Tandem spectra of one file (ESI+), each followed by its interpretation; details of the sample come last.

Scan(Id="S1", ParentMz=440.3740, PrecursorCharge="1+", x=[85.0283, 121.1025, 131.0816, 135.1174, 144.1006, 149.1342, 155.0085, 184.0717, 187.1482, 189.1629, 247.2069, 279.2669, 280.2735, 339.2470, 381.3026, 411.3614, 423.3674, 424.3652, 438.2433, 438.3038, 438.3629, 440.3731], int=[21, 3, 1, 3, 2, 1, 1, 1, 1, 1, 2, 1, 1, 1, 3, 1, 3, 1, 1, 2, 2, 100], label=["C4H5O2+", "", "", "C10H15+", "", "", "", "", "", "", "", "", "", "", "", "", "", "", "", "", "", "precursor"])
Interpretation: Fragments are those of a acylcarnitine. Mass fits CAR 19:1, C26H49NO4, as [M+H]+. Retention time: 9.4 min.

Scan(Id="S2", ParentMz=466.3302, PrecursorCharge="1+", x=[142.0273, 155.0115, 183.0429, 198.0546, 283.1740, 294.3158, 295.3191, 312.3268, 313.3290, 337.2756, 338.2777, 392.2927, 423.2858, 448.3212, 463.3043, 464.3081, 464.3791, 466.3302], int=[1, 4, 3, 1, 3, 38, 8, 10, 2, 3, 2, 3, 3, 6, 2, 1, 1, 100], label=["", "C3H8O5P+", "", "", "", "C20H40N+ (C3H9O6P lost)", "", "C20H42NO+ (C3H7O5P lost)", "", "C21H37O3+ (C2H12NO3P lost)", "", "C20H43NO4P+ (C3H6O2 lost)", "C21H44O6P+ (C2H5N lost)", "C23H47NO5P+ (H2O lost)", "", "", "", "precursor"])
Interpretation: C23H49NO6P+; most likely C23H48NO6P as [M+H]+. No structure assigned. Estimated probability 0.95. Retention time: 9.4 min.
Possible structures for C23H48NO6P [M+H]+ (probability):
- CCCCCCCCC=CCCCCCCCCNCCOP(=O)(O)OCC(O)CO (in silico), p=0.09
- other, p=0.91

Scan(Id="S3", ParentMz=400.3424, PrecursorCharge="1+", x=[85.0287, 87.0355, 95.0866, 104.1136, 111.1196, 118.9239, 144.1009, 159.1212, 184.0712, 189.1221, 239.2355, 258.2084, 272.1547, 277.2060, 293.1446, 298.3105, 301.0142, 341.2678, 370.6551, 393.8074, 398.3265, 400.3428], int=[29, 2, 3, 2, 3, 3, 2, 3, 4, 3, 3, 3, 3, 2, 2, 9, 2, 14, 3, 2, 7, 100], label=["C4H5O2+", "", "C7H11+", "", "", "", "", "", "", "", "", "", "", "", "", "C19H40NO+ (C4H6O3 lost)", "", "C20H37O4+ (C3H9N lost)", "", "", "", "precursor"])
Interpretation: Fragments are those of a acylcarnitine. Mass fits CAR 16:0, C23H45NO4, as [M+H]+. Retention time: 9.3 min.

Scan(Id="S4", ParentMz=132.1021, PrecursorCharge="1+", x=[74.9356, 86.0965, 101.0149, 113.9628, 132.1013], int=[6, 96, 6, 5, 100], label=["", "C5H12N+ (CH2O2 lost)", "", "", "precursor"])
Interpretation: C6H14NO2+; most likely C6H13NO2 as [M+H]+. No structure assigned. Class: Carboxylic acids and derivatives. Estimated probability 0.98. Retention time: 9.4 min.
Possible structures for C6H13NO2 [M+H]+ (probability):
- Isoleucine, CCC(C)C(N)C(=O)O, p=0.27
- Leucine, CC(C)CC(N)C(=O)O, p=0.05
- other, p=0.68

Scan(Id="S5", ParentMz=550.3881, PrecursorCharge="1+", x=[86.0952, 104.1073, 125.0007, 184.0743, 185.0775, 186.0789, 258.1114, 367.3201, 532.3749, 550.3881], int=[3, 17, 5, 66, 4, 2, 3, 3, 3, 100], label=["", "C5H14NO+", "C2H6O4P+", "C5H15NO4P+", "", "", "C8H21NO6P+", "C23H43O3+ (C5H14NO4P lost)", "C28H55NO6P+ (H2O lost)", "precursor"])
Interpretation: Level 3: LPC 20:1 | C28H56NO7P | [M+H]+. Retention time: 9.4 min.

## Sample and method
Mass spectrometer: maXis
Run type: pooled QC
Data set: CalTech murine model autism study
Tags: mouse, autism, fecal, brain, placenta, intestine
